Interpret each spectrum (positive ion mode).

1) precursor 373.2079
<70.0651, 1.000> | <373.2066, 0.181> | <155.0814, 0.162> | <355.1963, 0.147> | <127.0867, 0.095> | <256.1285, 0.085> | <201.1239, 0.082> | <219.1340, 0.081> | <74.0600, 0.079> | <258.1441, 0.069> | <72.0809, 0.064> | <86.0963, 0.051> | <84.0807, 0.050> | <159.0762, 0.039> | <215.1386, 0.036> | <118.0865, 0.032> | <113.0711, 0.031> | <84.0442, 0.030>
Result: C16H29N4O6+; most likely C16H28N4O6 as [M+H]+. No structure assigned. Class: Polypeptides. Confidence 0.98. Observed at 2.5 min.
Possible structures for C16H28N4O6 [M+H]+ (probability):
CC(C)C(NC(=O)C(NC(=O)CNC(=O)C1CCCN1)C(C)O)C(=O)O (in silico): 0.22
something else: 0.78
Peak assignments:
70.0651 C4H8N+
72.0809 C4H10N+
74.0600 C3H8NO+
84.0807 C5H10N+
86.0963 C5H12N+
127.0867 C6H11N2O+
155.0814 C7H11N2O2+
201.1239 C9H17N2O3+ (C7H12N2O3 lost)
219.1340 C9H19N2O4+ (C7H10N2O2 lost)
256.1285 C11H18N3O4+ (C5H11NO2 lost)
258.1441 C11H20N3O4+ (C5H9NO2 lost)
355.1963 C16H27N4O5+ (H2O lost)
373.2066 precursor

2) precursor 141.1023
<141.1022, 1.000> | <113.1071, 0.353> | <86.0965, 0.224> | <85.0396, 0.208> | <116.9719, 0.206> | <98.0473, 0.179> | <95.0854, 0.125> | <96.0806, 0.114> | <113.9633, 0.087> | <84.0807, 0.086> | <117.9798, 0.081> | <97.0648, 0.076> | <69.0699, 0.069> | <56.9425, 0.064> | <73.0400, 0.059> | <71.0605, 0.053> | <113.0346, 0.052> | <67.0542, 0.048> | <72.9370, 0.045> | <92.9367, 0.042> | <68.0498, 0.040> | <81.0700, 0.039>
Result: The ion is C7H13N2O+. May be an in-source fragment. Confidence 0.98. Observed at 2.3 min.
Peak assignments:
67.0542 C5H7+ (C2H6N2O lost)
68.0498 C4H6N+ (C3H7NO lost)
69.0699 C5H9+ (C2H4N2O lost)
71.0605 C3H7N2+ (C4H6O lost)
73.0400 C2H5N2O+ (C5H8 lost)
81.0700 C6H9+ (CH4N2O lost)
84.0807 C5H10N+ (C2H3NO lost)
85.0396 C3H5N2O+ (C4H8 lost)
86.0965 C5H12N+ (C2HNO lost)
96.0806 C6H10N+ (CH3NO lost)
97.0648 C6H9O+ (CH4N2 lost)
113.1071 C6H13N2+ (CO lost)
141.1022 precursor

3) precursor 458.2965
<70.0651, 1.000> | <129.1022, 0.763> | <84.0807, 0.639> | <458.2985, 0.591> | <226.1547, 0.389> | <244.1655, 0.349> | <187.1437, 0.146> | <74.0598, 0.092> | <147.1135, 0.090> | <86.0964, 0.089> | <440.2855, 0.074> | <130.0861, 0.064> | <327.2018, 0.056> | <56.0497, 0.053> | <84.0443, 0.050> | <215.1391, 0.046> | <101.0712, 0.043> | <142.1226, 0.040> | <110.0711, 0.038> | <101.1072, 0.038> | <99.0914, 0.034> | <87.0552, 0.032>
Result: C21H40N5O6+; most likely C21H39N5O6 as [M+H]+. No structure assigned. Class: Polypeptides. Confidence 0.97. Observed at 2.7 min.
Possible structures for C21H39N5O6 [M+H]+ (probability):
CC(C)CC(N)C(=O)NC(C(=O)N1CCCC1C(=O)NC(CCCCN)C(=O)O)C(C)O (in silico): 0.12
something else: 0.88
Peak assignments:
56.0497 C3H6N+
70.0651 C4H8N+
74.0598 C3H8NO+
84.0443 C4H6NO+
84.0807 C5H10N+
86.0964 C5H12N+
101.0712 C4H9N2O+
129.1022 C6H13N2O+
130.0861 C6H12NO2+
142.1226 C8H16NO+
147.1135 C6H15N2O2+
187.1437 C9H19N2O2+
215.1391 C10H19N2O3+
226.1547 C11H20N3O2+
244.1655 C11H22N3O3+
327.2018 C15H27N4O4+ (C6H13NO2 lost)
440.2855 C21H38N5O5+ (H2O lost)
458.2985 precursor

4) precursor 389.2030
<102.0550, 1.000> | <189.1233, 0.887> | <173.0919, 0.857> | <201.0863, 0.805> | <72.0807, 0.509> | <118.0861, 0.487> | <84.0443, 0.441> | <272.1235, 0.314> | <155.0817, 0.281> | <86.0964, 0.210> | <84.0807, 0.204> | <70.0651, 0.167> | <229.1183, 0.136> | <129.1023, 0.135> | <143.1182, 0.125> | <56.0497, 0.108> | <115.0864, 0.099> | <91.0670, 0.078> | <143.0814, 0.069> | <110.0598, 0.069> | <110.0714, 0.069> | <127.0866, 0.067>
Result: C16H29N4O7+; most likely C16H28N4O7 as [M+H]+. No structure assigned. Class: Polypeptides. Confidence 0.97. Observed at 2.7 min.
Peak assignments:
56.0497 C3H6N+
70.0651 C4H8N+
72.0807 C4H10N+
84.0443 C4H6NO+
84.0807 C5H10N+
86.0964 C5H12N+
102.0550 C4H8NO2+
110.0598 C6H8NO+
110.0714 C5H8N3+
115.0864 C5H11N2O+
118.0861 C5H12NO2+
127.0866 C6H11N2O+
129.1023 C6H13N2O+
143.0814 C6H11N2O2+
143.1182 C7H15N2O+
155.0817 C7H11N2O2+
173.0919 C7H13N2O3+
189.1233 C8H17N2O3+
201.0863 C8H13N2O4+ (C8H16N2O3 lost)
229.1183 C10H17N2O4+ (C6H12N2O3 lost)
272.1235 C11H18N3O5+ (C5H11NO2 lost)

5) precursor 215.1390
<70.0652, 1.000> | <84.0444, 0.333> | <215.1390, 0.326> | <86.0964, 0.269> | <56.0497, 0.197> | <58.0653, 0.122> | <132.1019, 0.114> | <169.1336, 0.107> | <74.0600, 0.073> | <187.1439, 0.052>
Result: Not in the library, but it fragments like Pro-ile (CCC(C)C(NC(=O)C1CCCN1)C(=O)O) offset by -14.0157 = -CH2. Likely C10H18N2O3, observed as [M+H]+. The scaffold is a hypothesis. Observed at 2.8 min.
Peak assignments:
56.0497 C3H6N+ (C7H13NO3 lost)
58.0653 C3H8N+ (C7H11NO3 lost)
70.0652 C4H8N+ (C6H11NO3 lost)
84.0444 C4H6NO+ (C6H13NO2 lost)
86.0964 C5H12N+ (C5H7NO3 lost)
132.1019 C6H14NO2+ (C4H5NO lost)
169.1336 C9H17N2O+ (CH2O2 lost)
215.1390 precursor

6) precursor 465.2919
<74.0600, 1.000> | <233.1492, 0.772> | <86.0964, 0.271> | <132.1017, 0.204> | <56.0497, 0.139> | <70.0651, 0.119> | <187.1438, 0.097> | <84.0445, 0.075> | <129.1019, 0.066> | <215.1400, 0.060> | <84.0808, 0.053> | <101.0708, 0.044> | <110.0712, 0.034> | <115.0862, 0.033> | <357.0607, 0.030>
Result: The ion is C20H41N4O8+. Class: Carboxylic acids and derivatives. Confidence 0.99. Observed at 2.7 min.
Peak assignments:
56.0497 C3H6N+
70.0651 C4H8N+
74.0600 C3H8NO+
84.0445 C4H6NO+
84.0808 C5H10N+
86.0964 C5H12N+
101.0708 C4H9N2O+
129.1019 C6H13N2O+
132.1017 C6H14NO2+
187.1438 C9H19N2O2+
233.1492 C10H21N2O4+

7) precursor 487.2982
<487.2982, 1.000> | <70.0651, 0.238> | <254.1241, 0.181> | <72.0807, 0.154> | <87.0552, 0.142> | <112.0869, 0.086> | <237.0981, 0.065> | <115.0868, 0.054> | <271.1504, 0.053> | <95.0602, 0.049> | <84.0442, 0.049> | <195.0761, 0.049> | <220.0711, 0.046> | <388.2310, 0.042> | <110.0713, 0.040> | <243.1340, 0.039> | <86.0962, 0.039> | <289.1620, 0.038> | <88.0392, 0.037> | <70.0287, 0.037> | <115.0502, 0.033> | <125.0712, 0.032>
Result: C20H39N8O6+; most likely C20H38N8O6 as [M+H]+. No structure assigned. Class: Polypeptides. Confidence 0.99. Observed at 2.4 min.
Possible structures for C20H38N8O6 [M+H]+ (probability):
CC(C)C(NC(=O)C(NC(=O)C(CCCNC(=N)N)NC(=O)C(N)CC(N)=O)C(C)C)C(=O)O (in silico): 0.17
something else: 0.83
Peak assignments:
70.0287 C3H4NO+
70.0651 C4H8N+
72.0807 C4H10N+
84.0442 C4H6NO+
86.0962 C5H12N+
87.0552 C3H7N2O+
88.0392 C3H6NO2+
95.0602 C5H7N2+
110.0713 C5H8N3+
112.0869 C5H10N3+
115.0502 C4H7N2O2+
115.0868 C5H11N2O+
125.0712 C6H9N2O+
195.0761 C9H11N2O3+
220.0711 C10H10N3O3+
237.0981 C10H13N4O3+
243.1340 C11H19N2O4+
254.1241 C10H16N5O3+
271.1504 C10H19N6O3+
289.1620 C10H21N6O4+ (C10H18N2O2 lost)
388.2310 C15H30N7O5+ (C5H9NO lost)
487.2982 precursor

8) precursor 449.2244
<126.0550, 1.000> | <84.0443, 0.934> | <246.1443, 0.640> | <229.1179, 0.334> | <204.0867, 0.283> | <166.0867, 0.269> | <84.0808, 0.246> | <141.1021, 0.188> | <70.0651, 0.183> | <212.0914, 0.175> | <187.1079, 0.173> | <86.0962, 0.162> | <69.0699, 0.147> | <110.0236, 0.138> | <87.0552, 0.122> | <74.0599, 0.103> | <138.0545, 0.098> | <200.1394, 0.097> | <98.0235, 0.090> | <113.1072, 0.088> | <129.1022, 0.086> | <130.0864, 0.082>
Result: C18H33N4O9+; most likely C18H32N4O9 as [M+H]+. No structure assigned. Confidence 0.97. Observed at 2.5 min.
Possible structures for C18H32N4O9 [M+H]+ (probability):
CCC(C)C(NC(=O)C(N)CC(=O)NC1OC(CO)C(O)C(O)C1NC(C)=O)C(=O)O (in silico): 0.09
CC(=O)NC1C(NC(=O)CC(N)C(=O)NC(CC(C)C)C(=O)O)OC(CO)C(O)C1O (in silico): 0.03
something else: 0.88
Peak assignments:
69.0699 C5H9+
70.0651 C4H8N+
74.0599 C3H8NO+
84.0443 C4H6NO+
84.0808 C5H10N+
86.0962 C5H12N+
87.0552 C3H7N2O+
98.0235 C4H4NO2+
110.0236 C5H4NO2+
113.1072 C6H13N2+
126.0550 C6H8NO2+
129.1022 C6H13N2O+
130.0864 C6H12NO2+
138.0545 C7H8NO2+
141.1021 C7H13N2O+
166.0867 C9H12NO2+
187.1079 C8H15N2O3+
200.1394 C9H18N3O2+
204.0867 C8H14NO5+
212.0914 C10H14NO4+
229.1179 C10H17N2O4+
246.1443 C10H20N3O4+

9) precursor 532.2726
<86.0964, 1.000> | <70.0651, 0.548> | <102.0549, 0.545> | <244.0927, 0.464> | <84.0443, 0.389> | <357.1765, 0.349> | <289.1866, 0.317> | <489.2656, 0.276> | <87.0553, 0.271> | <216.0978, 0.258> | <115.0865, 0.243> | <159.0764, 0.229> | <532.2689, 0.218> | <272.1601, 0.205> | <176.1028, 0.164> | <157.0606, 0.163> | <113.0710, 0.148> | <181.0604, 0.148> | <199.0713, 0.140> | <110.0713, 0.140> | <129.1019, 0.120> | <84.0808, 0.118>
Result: C21H38N7O9+; most likely C21H37N7O9 as [M+H]+. No structure assigned. Class: Polypeptides. Confidence 0.99. Observed at 2.9 min.
Peak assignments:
70.0651 C4H8N+
84.0443 C4H6NO+
84.0808 C5H10N+
86.0964 C5H12N+
87.0553 C3H7N2O+
102.0549 C4H8NO2+
110.0713 C5H8N3+
113.0710 C5H9N2O+
115.0865 C5H11N2O+
129.1019 C6H13N2O+
157.0606 C6H9N2O3+
159.0764 C6H11N2O3+
176.1028 C6H14N3O3+
181.0604 C8H9N2O3+
199.0713 C8H11N2O4+
216.0978 C8H14N3O4+
244.0927 C9H14N3O5+
272.1601 C12H22N3O4+
289.1866 C12H25N4O4+
357.1765 C15H25N4O6+ (C6H13N3O3 lost)
489.2656 C20H37N6O8+ (HNCO lost)
532.2689 precursor

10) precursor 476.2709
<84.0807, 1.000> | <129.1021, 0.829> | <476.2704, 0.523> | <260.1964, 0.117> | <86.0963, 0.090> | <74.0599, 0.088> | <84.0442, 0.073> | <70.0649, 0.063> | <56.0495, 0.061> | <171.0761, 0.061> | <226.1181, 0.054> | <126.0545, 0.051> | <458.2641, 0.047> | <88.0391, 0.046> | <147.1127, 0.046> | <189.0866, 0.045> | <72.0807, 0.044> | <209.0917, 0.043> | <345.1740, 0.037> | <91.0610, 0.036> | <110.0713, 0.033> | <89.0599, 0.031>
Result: C20H38N5O8+; most likely C20H37N5O8 as [M+H]+. No structure assigned. Class: Polypeptides. Confidence 0.99. Observed at 2.4 min.
Possible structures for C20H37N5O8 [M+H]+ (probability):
CC(C)CC(NC(=O)C(CCCCN)NC(=O)C(CC(=O)O)NC(=O)C(N)C(C)O)C(=O)O (in silico): 0.09
CCC(C)C(NC(=O)C(CCCCN)NC(=O)C(CC(=O)O)NC(=O)C(N)C(C)O)C(=O)O (in silico): 0.04
something else: 0.87
Peak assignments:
56.0495 C3H6N+
70.0649 C4H8N+
72.0807 C4H10N+
74.0599 C3H8NO+
84.0442 C4H6NO+
84.0807 C5H10N+
86.0963 C5H12N+
88.0391 C3H6NO2+
126.0545 C6H8NO2+
129.1021 C6H13N2O+
147.1127 C6H15N2O2+
171.0761 C7H11N2O3+
189.0866 C7H13N2O4+
209.0917 C10H13N2O3+
226.1181 C10H16N3O3+
260.1964 C12H26N3O3+
476.2704 precursor

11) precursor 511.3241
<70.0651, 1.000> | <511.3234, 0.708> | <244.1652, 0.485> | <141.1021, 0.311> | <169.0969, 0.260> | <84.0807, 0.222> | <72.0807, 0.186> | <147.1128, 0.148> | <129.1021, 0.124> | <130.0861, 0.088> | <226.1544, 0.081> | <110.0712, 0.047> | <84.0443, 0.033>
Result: The ion is C24H43N6O6+. Class: Polypeptides. Confidence 1.00. Observed at 2.8 min.
Peak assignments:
70.0651 C4H8N+
72.0807 C4H10N+
84.0807 C5H10N+
110.0712 C5H8N3+
129.1021 C6H13N2O+
130.0861 C6H12NO2+
141.1021 C7H13N2O+
147.1128 C6H15N2O2+
169.0969 C8H13N2O2+
226.1544 C11H20N3O2+
244.1652 C11H22N3O3+
511.3234 precursor

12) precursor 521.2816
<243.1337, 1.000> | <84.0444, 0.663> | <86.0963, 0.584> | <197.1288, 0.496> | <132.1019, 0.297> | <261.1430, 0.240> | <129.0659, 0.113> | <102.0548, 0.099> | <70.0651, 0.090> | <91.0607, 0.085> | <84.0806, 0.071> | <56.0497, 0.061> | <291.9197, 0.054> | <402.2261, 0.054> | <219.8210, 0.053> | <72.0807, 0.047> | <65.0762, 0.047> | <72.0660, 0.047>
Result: The ion is C22H41N4O10+. Confidence 0.99. Observed at 2.4 min.
Peak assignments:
56.0497 C3H6N+
70.0651 C4H8N+
72.0807 C4H10N+
84.0444 C4H6NO+
84.0806 C5H10N+
86.0963 C5H12N+
102.0548 C4H8NO2+
129.0659 C5H9N2O2+
132.1019 C6H14NO2+
197.1288 C10H17N2O2+
243.1337 C11H19N2O4+

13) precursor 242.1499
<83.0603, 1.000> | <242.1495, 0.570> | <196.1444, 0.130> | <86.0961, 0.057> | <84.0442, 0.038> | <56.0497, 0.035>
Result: The ion is C11H20N3O3+. Class: Carboxylic acids and derivatives. Confidence 0.99. Observed at 2.4 min.
Peak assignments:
83.0603 C4H7N2+ (C7H13NO3 lost)
86.0961 C5H12N+ (C6H8N2O3 lost)
196.1444 C10H18N3O+ (CH2O2 lost)
242.1495 precursor

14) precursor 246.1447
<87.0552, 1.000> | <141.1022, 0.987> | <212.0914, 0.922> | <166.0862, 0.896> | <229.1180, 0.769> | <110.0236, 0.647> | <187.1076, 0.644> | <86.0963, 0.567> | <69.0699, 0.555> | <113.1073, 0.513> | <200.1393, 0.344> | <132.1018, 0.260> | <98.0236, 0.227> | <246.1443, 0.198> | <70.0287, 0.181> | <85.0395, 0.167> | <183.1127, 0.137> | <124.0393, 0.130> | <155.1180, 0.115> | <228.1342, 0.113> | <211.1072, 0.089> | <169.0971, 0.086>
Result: C10H20N3O4+; most likely C10H19N3O4 as [M+H]+. No structure assigned. Class: Carboxylic acids and derivatives. Confidence 1.00. Observed at 2.3 min.
Possible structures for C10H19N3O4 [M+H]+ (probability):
Asparaginyl-Isoleucine, CCC(C)C(NC(=O)C(N)CC(N)=O)C(=O)O: 0.18
Asn-Leu, CC(C)CC(NC(=O)C(N)CC(N)=O)C(=O)O: 0.04
something else: 0.78
Peak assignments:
69.0699 C5H9+ (C5H11N3O4 lost)
70.0287 C3H4NO+ (C7H16N2O3 lost)
85.0395 C3H5N2O+ (C7H15NO3 lost)
86.0963 C5H12N+ (C5H8N2O4 lost)
87.0552 C3H7N2O+ (C7H13NO3 lost)
98.0236 C4H4NO2+ (C6H16N2O2 lost)
110.0236 C5H4NO2+ (C5H16N2O2 lost)
113.1073 C6H13N2+ (C4H7NO4 lost)
124.0393 C6H6NO2+ (C4H14N2O2 lost)
132.1018 C6H14NO2+ (C4H6N2O2 lost)
141.1022 C7H13N2O+ (C3H7NO3 lost)
155.1180 C8H15N2O+ (C2H5NO3 lost)
166.0862 C9H12NO2+ (CH8N2O2 lost)
169.0971 C8H13N2O2+ (C2H7NO2 lost)
183.1127 C9H15N2O2+ (CH5NO2 lost)
187.1076 C8H15N2O3+ (C2H5NO lost)
200.1393 C9H18N3O2+ (CH2O2 lost)
211.1072 C10H15N2O3+ (H2O + NH3 lost)
228.1342 C10H18N3O3+ (H2O lost)
229.1180 C10H17N2O4+ (NH3 lost)
246.1443 precursor

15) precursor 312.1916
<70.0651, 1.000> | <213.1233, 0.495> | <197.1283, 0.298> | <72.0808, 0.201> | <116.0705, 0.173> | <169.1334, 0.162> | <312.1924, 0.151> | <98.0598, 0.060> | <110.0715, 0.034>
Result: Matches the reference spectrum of Val-pro-pro. Formula C15H25N3O4, ion [M+H]+, structure CC(C)C(N)C(=O)N1CCCC1C(=O)N1CCCC1C(=O)O. Observed at 2.6 min.
Peak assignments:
70.0651 C4H8N+ pyrrolinium (proline/pyrrolidine immonium)
72.0808 C4H10N+ valine immonium
116.0705 C5H10NO2+ (C10H16N2O2 lost)
169.1334 C9H17N2O+ (C6H9NO3 lost)
197.1283 C10H17N2O2+ (C5H9NO2 lost)
213.1233 C10H17N2O3+ (C5H9NO lost)
312.1924 precursor

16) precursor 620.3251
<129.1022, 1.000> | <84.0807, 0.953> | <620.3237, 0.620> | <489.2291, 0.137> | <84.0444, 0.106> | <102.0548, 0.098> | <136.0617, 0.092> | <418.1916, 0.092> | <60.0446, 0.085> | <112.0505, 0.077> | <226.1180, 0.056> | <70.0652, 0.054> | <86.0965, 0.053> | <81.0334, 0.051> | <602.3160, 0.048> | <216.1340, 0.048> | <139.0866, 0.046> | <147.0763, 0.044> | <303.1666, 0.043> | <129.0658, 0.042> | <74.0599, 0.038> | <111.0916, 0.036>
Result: C25H46N7O11+; most likely C25H45N7O11 as [M+H]+. No structure assigned. Class: Polypeptides. Confidence 0.97. Observed at 2.9 min.
Peak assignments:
60.0446 C2H6NO+
70.0652 C4H8N+
81.0334 C5H5O+
84.0444 C4H6NO+
84.0807 C5H10N+
86.0965 C5H12N+
102.0548 C4H8NO2+
112.0505 C4H6N3O+
129.0658 C5H9N2O2+
129.1022 C6H13N2O+
136.0617 C5H6N5+
139.0866 C7H11N2O+
147.0763 C5H11N2O3+
216.1340 C9H18N3O3+
226.1180 C10H16N3O3+
303.1666 C12H23N4O5+
418.1916 C16H28N5O8+
489.2291 C19H33N6O9+ (C6H13NO2 lost)
602.3160 C25H44N7O10+ (H2O lost)
620.3237 precursor

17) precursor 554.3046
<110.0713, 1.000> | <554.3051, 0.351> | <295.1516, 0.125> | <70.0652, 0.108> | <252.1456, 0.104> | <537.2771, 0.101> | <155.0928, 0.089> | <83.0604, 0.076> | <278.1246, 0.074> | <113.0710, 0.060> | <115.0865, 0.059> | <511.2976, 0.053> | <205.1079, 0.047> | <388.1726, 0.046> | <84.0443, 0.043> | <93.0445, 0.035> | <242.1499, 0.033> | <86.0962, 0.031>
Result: Precursor ion composition C23H40N9O7+; no structure assigned. Observed at 2.6 min.
Peak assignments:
70.0652 C4H8N+
83.0604 C4H7N2+
84.0443 C4H6NO+
110.0713 C5H8N3+
113.0710 C5H9N2O+
115.0865 C5H11N2O+
155.0928 C6H11N4O+
252.1456 C11H18N5O2+
278.1246 C12H16N5O3+
295.1516 C12H19N6O3+
511.2976 C22H39N8O6+ (HNCO lost)
537.2771 C23H37N8O7+ (NH3 lost)
554.3051 precursor

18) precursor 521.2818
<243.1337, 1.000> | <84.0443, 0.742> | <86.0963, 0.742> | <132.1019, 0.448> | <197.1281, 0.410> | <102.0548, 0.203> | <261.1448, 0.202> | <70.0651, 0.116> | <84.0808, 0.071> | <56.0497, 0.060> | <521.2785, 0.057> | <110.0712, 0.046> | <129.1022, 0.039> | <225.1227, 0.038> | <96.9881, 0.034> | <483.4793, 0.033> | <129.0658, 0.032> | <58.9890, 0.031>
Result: The ion is C22H41N4O10+. Class: Carboxylic acids and derivatives. Confidence 0.99. Observed at 2.8 min.
Peak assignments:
56.0497 C3H6N+
70.0651 C4H8N+
84.0443 C4H6NO+
84.0808 C5H10N+
86.0963 C5H12N+
102.0548 C4H8NO2+
110.0712 C5H8N3+
132.1019 C6H14NO2+
197.1281 C10H17N2O2+
243.1337 C11H19N2O4+
261.1448 C11H21N2O5+
521.2785 precursor

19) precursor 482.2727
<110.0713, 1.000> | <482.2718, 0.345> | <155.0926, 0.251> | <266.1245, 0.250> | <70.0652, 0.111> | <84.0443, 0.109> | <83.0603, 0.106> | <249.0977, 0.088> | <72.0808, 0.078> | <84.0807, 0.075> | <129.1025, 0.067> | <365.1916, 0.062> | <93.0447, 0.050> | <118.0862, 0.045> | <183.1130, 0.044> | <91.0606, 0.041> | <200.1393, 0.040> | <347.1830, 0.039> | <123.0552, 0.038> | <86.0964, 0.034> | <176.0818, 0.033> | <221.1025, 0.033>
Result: C21H36N7O6+; most likely C21H35N7O6 as [M+H]+. No structure assigned. Confidence 0.99. Observed at 2.8 min.
Possible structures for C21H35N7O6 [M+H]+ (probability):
CC(C)C(NC(=O)C(NC(=O)C(CCC(N)=O)NC(=O)C(N)Cc1cnc[nH]1)C(C)C)C(=O)O (in silico): 0.22
something else: 0.78
Peak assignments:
70.0652 C4H8N+
72.0808 C4H10N+
83.0603 C4H7N2+
84.0443 C4H6NO+
84.0807 C5H10N+
93.0447 C5H5N2+
110.0713 C5H8N3+
118.0862 C5H12NO2+
129.1025 C6H13N2O+
155.0926 C6H11N4O+
183.1130 C9H15N2O2+
249.0977 C11H13N4O3+
266.1245 C11H16N5O3+
365.1916 C16H25N6O4+ (C5H11NO2 lost)
482.2718 precursor

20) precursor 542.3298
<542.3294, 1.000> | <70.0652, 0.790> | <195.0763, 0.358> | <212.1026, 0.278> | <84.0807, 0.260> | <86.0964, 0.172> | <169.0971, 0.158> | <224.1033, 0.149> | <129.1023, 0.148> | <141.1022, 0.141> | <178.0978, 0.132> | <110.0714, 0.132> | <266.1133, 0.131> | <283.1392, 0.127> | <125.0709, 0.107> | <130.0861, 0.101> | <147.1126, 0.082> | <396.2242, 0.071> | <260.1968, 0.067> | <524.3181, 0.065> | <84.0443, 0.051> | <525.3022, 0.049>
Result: C24H44N7O7+; most likely C24H43N7O7 as [M+H]+. No structure assigned. Class: Polypeptides. Confidence 0.99. Observed at 2.9 min.
Peak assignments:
70.0652 C4H8N+
84.0443 C4H6NO+
84.0807 C5H10N+
86.0964 C5H12N+
110.0714 C5H8N3+
125.0709 C6H9N2O+
129.1023 C6H13N2O+
130.0861 C6H12NO2+
141.1022 C7H13N2O+
147.1126 C6H15N2O2+
169.0971 C8H13N2O2+
178.0978 C9H12N3O+
195.0763 C9H11N2O3+
212.1026 C9H14N3O3+
224.1033 C10H14N3O3+
260.1968 C12H26N3O3+
266.1133 C12H16N3O4+
283.1392 C12H19N4O4+
396.2242 C18H30N5O5+ (C6H14N2O2 lost)
524.3181 C24H42N7O6+ (H2O lost)
525.3022 C24H41N6O7+ (NH3 lost)
542.3294 precursor

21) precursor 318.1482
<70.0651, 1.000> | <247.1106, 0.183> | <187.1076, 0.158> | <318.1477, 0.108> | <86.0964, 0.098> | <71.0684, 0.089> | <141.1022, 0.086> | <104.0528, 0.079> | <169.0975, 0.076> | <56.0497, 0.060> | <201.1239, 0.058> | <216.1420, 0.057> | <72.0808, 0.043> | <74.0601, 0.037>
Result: C13H24N3O4S+; most likely C13H23N3O4S as [M+H]+. No structure assigned. Class: Carboxylic acids and derivatives. Confidence 1.00. Observed at 2.8 min.
Possible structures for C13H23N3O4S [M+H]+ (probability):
Ala-Pro-Met, CSCCC(NC(=O)C1CCCN1C(=O)C(C)N)C(=O)O: 0.45
something else: 0.55
Peak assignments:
56.0497 C3H6N+
70.0651 C4H8N+
72.0808 C4H10N+
86.0964 C5H12N+
104.0528 C4H10NS+
141.1022 C7H13N2O+ (C6H11NO3S lost)
169.0975 C8H13N2O2+ (C5H11NO2S lost)
187.1076 C8H15N2O3+ (C5H9NOS lost)
201.1239 C9H17N2O3+ (C4H7NOS lost)
216.1420 C11H22NOS+ (C2H2N2O3 lost)
247.1106 C10H19N2O3S+ (C3H5NO lost)
318.1477 precursor

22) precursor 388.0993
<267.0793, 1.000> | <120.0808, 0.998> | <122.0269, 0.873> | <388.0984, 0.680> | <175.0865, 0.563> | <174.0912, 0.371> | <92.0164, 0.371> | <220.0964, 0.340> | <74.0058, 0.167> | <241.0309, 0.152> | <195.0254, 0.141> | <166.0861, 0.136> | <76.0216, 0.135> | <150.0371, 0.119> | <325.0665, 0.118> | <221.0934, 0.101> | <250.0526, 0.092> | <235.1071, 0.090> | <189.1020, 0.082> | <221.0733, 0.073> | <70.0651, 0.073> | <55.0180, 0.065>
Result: C15H22N3O5S2+; most likely C15H21N3O5S2 as [M+H]+. No structure assigned. Class: Carboxylic acids and derivatives. Confidence 0.99. Observed at 2.6 min.
Possible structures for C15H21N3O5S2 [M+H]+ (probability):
NC(CSSCC(N)C(=O)NC(Cc1ccccc1)C(=O)O)C(=O)O (in silico): 0.19
something else: 0.81
Peak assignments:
55.0180 C3H3O+
70.0651 C4H8N+
74.0058 C2H4NS+
76.0216 C2H6NS+
92.0164 C2H6NOS+
120.0808 C8H10N+
122.0269 C3H8NO2S+
150.0371 C8H8NS+
166.0861 C9H12NO2+
174.0912 C11H12NO+
175.0865 C10H11N2O+
189.1020 C11H13N2O+ (C4H9NO4S2 lost)
220.0964 C12H14NO3+ (C3H8N2O2S2 lost)
221.0733 C11H13N2OS+ (C4H9NO4S lost)
235.1071 C12H15N2O3+ (C3H7NO2S2 lost)
250.0526 C12H12NO3S+ (C3H10N2O2S lost)
267.0793 C12H15N2O3S+ (C3H7NO2S lost)
325.0665 C14H17N2O3S2+ (CH5NO2 lost)
388.0984 precursor

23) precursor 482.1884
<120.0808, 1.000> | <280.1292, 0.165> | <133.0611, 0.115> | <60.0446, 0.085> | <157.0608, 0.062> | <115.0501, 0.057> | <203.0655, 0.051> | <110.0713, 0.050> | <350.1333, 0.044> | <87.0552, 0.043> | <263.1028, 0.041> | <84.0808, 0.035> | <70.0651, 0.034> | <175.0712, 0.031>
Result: C20H28N5O9+; most likely C20H27N5O9 as [M+H]+. No structure assigned. Confidence 0.99. Observed at 2.6 min.
Possible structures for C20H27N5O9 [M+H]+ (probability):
NC(=O)CC(NC(=O)C(Cc1ccccc1)NC(=O)C(CC(=O)O)NC(=O)C(N)CO)C(=O)O (in silico): 0.11
NC(=O)CC(NC(=O)C(Cc1ccccc1)NC(=O)C(CO)NC(=O)C(N)CC(=O)O)C(=O)O (in silico): 0.07
something else: 0.82
Peak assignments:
60.0446 C2H6NO+
87.0552 C3H7N2O+
110.0713 C5H8N3+
115.0501 C4H7N2O2+
120.0808 C8H10N+
133.0611 C4H9N2O3+
157.0608 C6H9N2O3+
203.0655 C7H11N2O5+
263.1028 C13H15N2O4+
280.1292 C13H18N3O4+
350.1333 C16H20N3O6+ (C4H8N2O3 lost)

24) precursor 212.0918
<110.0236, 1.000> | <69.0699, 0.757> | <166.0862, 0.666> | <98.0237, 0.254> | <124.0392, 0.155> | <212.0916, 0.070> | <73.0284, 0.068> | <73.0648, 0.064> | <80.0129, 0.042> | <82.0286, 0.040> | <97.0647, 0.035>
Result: The ion is C10H14NO4+. May be an in-source fragment. Confidence 1.00. Observed at 2.3 min.
Peak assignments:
69.0699 C5H9+ (C5H5NO4 lost)
73.0284 C3H5O2+ (C7H9NO2 lost)
73.0648 C4H9O+ (C6H5NO3 lost)
80.0129 C4H2NO+ (C6H12O3 lost)
82.0286 C4H4NO+ (C6H10O3 lost)
98.0237 C4H4NO2+ (C6H10O2 lost)
110.0236 C5H4NO2+ (C5H10O2 lost)
124.0392 C6H6NO2+ (C4H8O2 lost)
166.0862 C9H12NO2+ (CH2O2 lost)
212.0916 precursor

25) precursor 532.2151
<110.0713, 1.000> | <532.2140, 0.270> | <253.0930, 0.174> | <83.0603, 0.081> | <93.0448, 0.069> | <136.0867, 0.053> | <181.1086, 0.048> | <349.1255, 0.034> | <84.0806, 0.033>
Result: C23H30N7O8+; most likely C23H29N7O8 as [M+H]+. No structure assigned. Class: Polypeptides. Confidence 1.00. Observed at 2.6 min.
Possible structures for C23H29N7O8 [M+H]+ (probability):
NC(=O)CC(NC(=O)C(CC(=O)O)NC(=O)C(N)Cc1cnc[nH]1)C(=O)NC(Cc1ccccc1)C(=O)O (in silico): 0.17
something else: 0.83
Peak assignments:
83.0603 C4H7N2+
93.0448 C5H5N2+
110.0713 C5H8N3+
136.0867 C7H10N3+
181.1086 C8H13N4O+
253.0930 C10H13N4O4+
532.2140 precursor

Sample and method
Source: Homo sapiens
Acquired on: Q Exactive
Clinical group: cystic fibrosis
Treatment: before Trikafta
Title: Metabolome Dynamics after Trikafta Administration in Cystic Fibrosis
